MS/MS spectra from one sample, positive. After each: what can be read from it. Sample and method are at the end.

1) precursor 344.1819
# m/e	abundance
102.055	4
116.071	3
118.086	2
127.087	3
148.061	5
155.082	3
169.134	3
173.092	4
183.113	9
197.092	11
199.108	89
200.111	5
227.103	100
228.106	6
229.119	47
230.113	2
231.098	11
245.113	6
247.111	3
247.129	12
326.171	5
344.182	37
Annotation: Likely formula C15H25N3O6 ([M+H]+, ion C15H26N3O6+). Class: Carboxylic acids and derivatives. Retention 0.7 min.
Candidates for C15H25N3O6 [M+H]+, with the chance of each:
Pro-Glu-Val, CC(C)C(NC(=O)C(CCC(=O)O)NC(=O)C1CCCN1)C(=O)O 0.43
none of these 0.57

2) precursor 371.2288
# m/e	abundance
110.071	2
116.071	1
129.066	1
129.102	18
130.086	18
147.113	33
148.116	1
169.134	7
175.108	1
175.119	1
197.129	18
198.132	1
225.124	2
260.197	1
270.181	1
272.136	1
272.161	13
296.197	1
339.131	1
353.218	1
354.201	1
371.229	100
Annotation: Fragment formulas: 147.113 C6H15N2O2+, 130.086 C6H12NO2+. Likely formula C17H30N4O5 ([M+H]+, ion C17H31N4O5+). Class: Polypeptides. Retention 0.7 min.
Candidates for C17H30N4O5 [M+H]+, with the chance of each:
Pyroglutamylisoleucyllysine, CCC(C)C(NC(=O)C1CCC(=O)N1)C(=O)NC(CCCCN)C(=O)O 0.24
PyroGlu-Leu-Lys, CC(C)CC(NC(=O)C1CCC(=O)N1)C(=O)NC(CCCCN)C(=O)O 0.18
none of these 0.58

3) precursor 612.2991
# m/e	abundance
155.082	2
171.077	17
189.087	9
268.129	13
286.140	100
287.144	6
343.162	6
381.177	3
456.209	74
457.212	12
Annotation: No confident match or formula. Retention 0.7 min.

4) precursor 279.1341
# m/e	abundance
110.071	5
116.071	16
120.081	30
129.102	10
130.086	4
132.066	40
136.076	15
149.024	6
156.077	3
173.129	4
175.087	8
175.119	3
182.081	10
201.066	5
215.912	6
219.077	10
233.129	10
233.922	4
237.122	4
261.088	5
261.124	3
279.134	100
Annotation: Likely formula C14H18N2O4 ([M+H]+, ion C14H19N2O4+). Class: Carboxylic acids and derivatives. Retention 0.8 min.
Candidates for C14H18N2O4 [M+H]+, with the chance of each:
tyrosyl-proline, NC(Cc1ccc(O)cc1)C(=O)N1CCCC1C(=O)O 0.13
NC(Cc1ccccc1)C(=O)N1CC(O)CC1C(=O)O 0.11
none of these 0.76

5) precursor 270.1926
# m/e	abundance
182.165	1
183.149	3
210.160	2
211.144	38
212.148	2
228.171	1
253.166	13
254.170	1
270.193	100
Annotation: Fragments: 253.166 C12H21N4O2+, 211.144 C11H19N2O2+. Likely formula C12H23N5O2 ([M+H]+, ion C12H24N5O2+). Class: Carboxylic acids and derivatives. Retention 0.8 min.
Candidates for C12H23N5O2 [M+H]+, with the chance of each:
cyclo(L-Leu-Arg), CC(C)CC1NC(=O)C(CCCNC(=N)N)NC1=O 0.43
CCC(C)C1NC(=O)C(CCCNC(=N)N)NC1=O (in silico) 0.04
none of these 0.53

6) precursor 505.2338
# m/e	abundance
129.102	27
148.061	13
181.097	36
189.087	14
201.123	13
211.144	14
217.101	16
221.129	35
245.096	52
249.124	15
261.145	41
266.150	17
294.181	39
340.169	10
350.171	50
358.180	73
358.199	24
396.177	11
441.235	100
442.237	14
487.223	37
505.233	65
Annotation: Likely formula C21H36N4O8S ([M+H]+, ion C21H37N4O8S+). Class: Polypeptides. Retention 0.8 min.

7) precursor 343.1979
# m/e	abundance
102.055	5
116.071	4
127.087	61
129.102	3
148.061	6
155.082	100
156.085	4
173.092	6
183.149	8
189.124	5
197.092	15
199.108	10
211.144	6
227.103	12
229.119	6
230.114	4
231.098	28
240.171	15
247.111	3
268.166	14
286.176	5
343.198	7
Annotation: Peaks explained: 231.098 C9H15N2O5+, 197.092 C9H13N2O3+, 155.082 C7H11N2O2+, 127.087 C6H11N2O+. Likely formula C15H26N4O5 ([M+H]+, ion C15H27N4O5+). Class: Polypeptides. Retention 0.8 min.

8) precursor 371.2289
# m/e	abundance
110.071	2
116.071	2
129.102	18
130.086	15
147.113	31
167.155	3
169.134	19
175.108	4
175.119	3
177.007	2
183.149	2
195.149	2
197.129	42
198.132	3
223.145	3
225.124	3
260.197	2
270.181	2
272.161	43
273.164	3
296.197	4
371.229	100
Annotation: Likely formula C17H30N4O5 ([M+H]+, ion C17H31N4O5+). Retention 0.8 min.

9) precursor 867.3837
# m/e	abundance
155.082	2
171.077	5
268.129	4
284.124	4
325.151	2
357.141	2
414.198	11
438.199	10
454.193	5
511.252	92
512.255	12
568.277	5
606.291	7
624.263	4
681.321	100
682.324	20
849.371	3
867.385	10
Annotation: Unassigned. Retention 0.8 min.

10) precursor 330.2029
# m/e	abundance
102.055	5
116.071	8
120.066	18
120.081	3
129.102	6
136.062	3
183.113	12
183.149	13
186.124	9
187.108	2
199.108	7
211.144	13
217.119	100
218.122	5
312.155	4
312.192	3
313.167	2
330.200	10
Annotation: Likely formula C15H27N3O5 ([M+H]+, ion C15H28N3O5+). Class: Carboxylic acids and derivatives. Retention 0.8 min.
Candidates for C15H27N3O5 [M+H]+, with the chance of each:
Ile-Pro-Thr, CCC(C)C(N)C(=O)N1CCCC1C(=O)NC(C(=O)O)C(C)O 0.30
Leu-Pro-Thr, CC(C)CC(N)C(=O)N1CCCC1C(=O)NC(C(=O)O)C(C)O 0.17
none of these 0.53

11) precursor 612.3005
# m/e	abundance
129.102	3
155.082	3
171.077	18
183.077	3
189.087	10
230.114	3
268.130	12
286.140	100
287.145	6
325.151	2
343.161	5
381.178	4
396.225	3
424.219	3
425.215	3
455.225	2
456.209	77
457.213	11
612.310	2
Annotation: No confident match or formula. Retention 0.8 min.

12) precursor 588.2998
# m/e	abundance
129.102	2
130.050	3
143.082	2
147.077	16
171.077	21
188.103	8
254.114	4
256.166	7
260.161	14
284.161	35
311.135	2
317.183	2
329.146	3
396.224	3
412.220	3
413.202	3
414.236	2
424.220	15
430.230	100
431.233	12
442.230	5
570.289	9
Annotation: Fragments: 430.230 C18H32N5O7+, 284.161 C13H22N3O4+. Likely formula C24H41N7O10 ([M+H]+, ion C24H42N7O10+). Class: Carboxylic acids and derivatives. Retention 0.8 min.

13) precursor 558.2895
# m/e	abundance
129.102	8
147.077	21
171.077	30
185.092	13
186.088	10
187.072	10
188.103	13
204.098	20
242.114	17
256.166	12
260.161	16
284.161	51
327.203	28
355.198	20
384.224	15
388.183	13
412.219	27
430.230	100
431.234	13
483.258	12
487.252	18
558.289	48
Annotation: Main product ions: 430.230 C18H32N5O7+, 412.219 C18H30N5O6+, 327.203 C15H27N4O4+, 284.161 C13H22N3O4+, 171.077 C7H11N2O3+, 147.077 C5H11N2O3+. Likely formula C23H39N7O9 ([M+H]+, ion C23H40N7O9+). Retention 0.8 min.

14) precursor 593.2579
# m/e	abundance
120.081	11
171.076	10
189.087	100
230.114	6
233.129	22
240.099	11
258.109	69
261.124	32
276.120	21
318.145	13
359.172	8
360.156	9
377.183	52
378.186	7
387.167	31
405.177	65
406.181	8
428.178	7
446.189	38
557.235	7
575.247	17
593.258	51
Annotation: Likely formula C26H36N6O10 ([M+H]+, ion C26H37N6O10+). Class: Polypeptides. Retention 0.9 min.

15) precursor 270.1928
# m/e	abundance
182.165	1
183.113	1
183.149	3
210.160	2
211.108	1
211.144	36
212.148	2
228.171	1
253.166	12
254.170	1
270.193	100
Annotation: Likely formula C12H23N5O2 ([M+H]+, ion C12H24N5O2+). Class: Carboxylic acids and derivatives. Retention 0.9 min.
Candidates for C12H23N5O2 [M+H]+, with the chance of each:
cyclo(L-Leu-Arg), CC(C)CC1NC(=O)C(CCCNC(=N)N)NC1=O 0.43
CCC(C)C1NC(=O)C(CCCNC(=N)N)NC1=O (in silico) 0.04
none of these 0.53

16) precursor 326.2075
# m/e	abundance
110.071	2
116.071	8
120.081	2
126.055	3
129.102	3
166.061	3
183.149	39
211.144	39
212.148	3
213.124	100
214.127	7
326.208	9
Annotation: Main product ions: 213.124 C10H17N2O3+, 211.144 C11H19N2O2+. Likely formula C16H27N3O4 ([M+H]+, ion C16H28N3O4+). Class: Polypeptides. Retention 0.9 min.
Candidates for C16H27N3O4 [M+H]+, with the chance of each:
Ile-Pro-Pro, CCC(C)C(N)C(=O)N1CCCC1C(=O)N1CCCC1C(=O)O 0.47
Leu-Pro-Pro, CC(C)CC(N)C(=O)N1CCCC1C(=O)N1CCCC1C(=O)O 0.32
none of these 0.21

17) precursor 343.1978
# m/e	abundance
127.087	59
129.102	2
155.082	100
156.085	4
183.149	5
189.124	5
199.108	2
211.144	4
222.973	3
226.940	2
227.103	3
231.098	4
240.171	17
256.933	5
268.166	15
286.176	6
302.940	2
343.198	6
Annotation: Likely formula C15H26N4O5 ([M+H]+, ion C15H27N4O5+). Class: Polypeptides. Retention 0.9 min.

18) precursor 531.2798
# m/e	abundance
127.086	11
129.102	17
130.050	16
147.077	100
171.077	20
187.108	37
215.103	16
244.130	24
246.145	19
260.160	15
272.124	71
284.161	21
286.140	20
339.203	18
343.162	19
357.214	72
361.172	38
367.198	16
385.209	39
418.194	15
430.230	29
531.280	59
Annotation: Main product ions: 430.230 C18H32N5O7+, 385.209 C17H29N4O6+, 361.172 C14H25N4O7+, 272.124 C11H18N3O5+, 187.108 C8H15N2O3+, 147.077 C5H11N2O3+. Likely formula C22H38N6O9 ([M+H]+, ion C22H39N6O9+). Retention 0.9 min.

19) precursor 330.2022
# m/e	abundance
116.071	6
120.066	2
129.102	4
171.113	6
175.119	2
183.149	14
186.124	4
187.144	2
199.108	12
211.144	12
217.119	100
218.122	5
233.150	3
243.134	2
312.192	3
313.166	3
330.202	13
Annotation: Likely formula C15H27N3O5 ([M+H]+, ion C15H28N3O5+). Class: Carboxylic acids and derivatives. Retention 0.9 min.
Candidates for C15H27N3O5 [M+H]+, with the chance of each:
Ile-Pro-Thr, CCC(C)C(N)C(=O)N1CCCC1C(=O)NC(C(=O)O)C(C)O 0.24
Leu-Pro-Thr, CC(C)CC(N)C(=O)N1CCCC1C(=O)NC(C(=O)O)C(C)O 0.08
none of these 0.68

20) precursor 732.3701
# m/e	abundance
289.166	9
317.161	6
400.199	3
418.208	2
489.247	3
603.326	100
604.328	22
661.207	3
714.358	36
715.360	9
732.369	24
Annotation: Fragment formulas: 714.358 C36H47F3N7O5+, 289.166 C15H21N4O2+. Formula C36H48F3N7O6 ([M+H]+), rings plus double bonds: 15. No structure assigned. Retention 0.9 min.

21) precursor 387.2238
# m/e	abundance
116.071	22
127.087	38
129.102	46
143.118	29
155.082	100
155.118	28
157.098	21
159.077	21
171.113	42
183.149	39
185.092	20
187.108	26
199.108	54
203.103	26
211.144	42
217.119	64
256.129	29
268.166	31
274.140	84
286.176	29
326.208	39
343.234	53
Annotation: Unknown. Retention 0.9 min.

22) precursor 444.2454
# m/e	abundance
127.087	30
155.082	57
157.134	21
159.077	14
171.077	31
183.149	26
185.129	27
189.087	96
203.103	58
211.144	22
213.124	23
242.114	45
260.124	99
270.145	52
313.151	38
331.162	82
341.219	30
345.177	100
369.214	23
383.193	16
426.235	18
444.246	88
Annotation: Peaks explained: 345.177 C14H25N4O6+, 260.124 C10H18N3O5+, 189.087 C7H13N2O4+. Likely formula C19H33N5O7 ([M+H]+, ion C19H34N5O7+). Retention 0.9 min.

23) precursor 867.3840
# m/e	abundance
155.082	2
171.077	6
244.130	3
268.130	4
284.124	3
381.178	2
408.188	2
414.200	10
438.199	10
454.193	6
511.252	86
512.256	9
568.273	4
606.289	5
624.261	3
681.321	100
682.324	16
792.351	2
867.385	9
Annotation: Not annotated. Retention 0.9 min.

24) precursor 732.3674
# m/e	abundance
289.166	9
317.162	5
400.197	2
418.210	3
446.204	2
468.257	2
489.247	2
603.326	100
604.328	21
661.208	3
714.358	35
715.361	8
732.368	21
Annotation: Main product ions: 714.358 C41H49FN3O7+, 317.162 C12H26FO8+. Best formula C41H50FN3O8 as [M+H]+; not identified further. Retention 0.9 min.

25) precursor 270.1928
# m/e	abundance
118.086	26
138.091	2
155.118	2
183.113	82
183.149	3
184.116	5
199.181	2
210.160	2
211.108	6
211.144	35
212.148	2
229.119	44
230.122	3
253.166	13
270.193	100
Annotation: Likely formula C12H23N5O2 ([M+H]+, ion C12H24N5O2+). Class: Carboxylic acids and derivatives. Retention 1.0 min.
Candidates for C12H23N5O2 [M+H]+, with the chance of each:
cyclo(L-Leu-Arg), CC(C)CC1NC(=O)C(CCCNC(=N)N)NC1=O 0.50
CCC(C)C1NC(=O)C(CCCNC(=N)N)NC1=O (in silico) 0.06
none of these 0.44

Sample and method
Organism: Pseudomonas sp. GM80
Mass spectrometer: Q Exactive
Strain: Pseudomonas sp. GM80
Extract: methanol-water (1:1)
Material: culture supernatant
Medium: R2A
Method: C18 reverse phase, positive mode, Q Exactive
Study: Populus trees 153 microbial isolates
Keywords: Populus tree, Plant-microbiome
Accession: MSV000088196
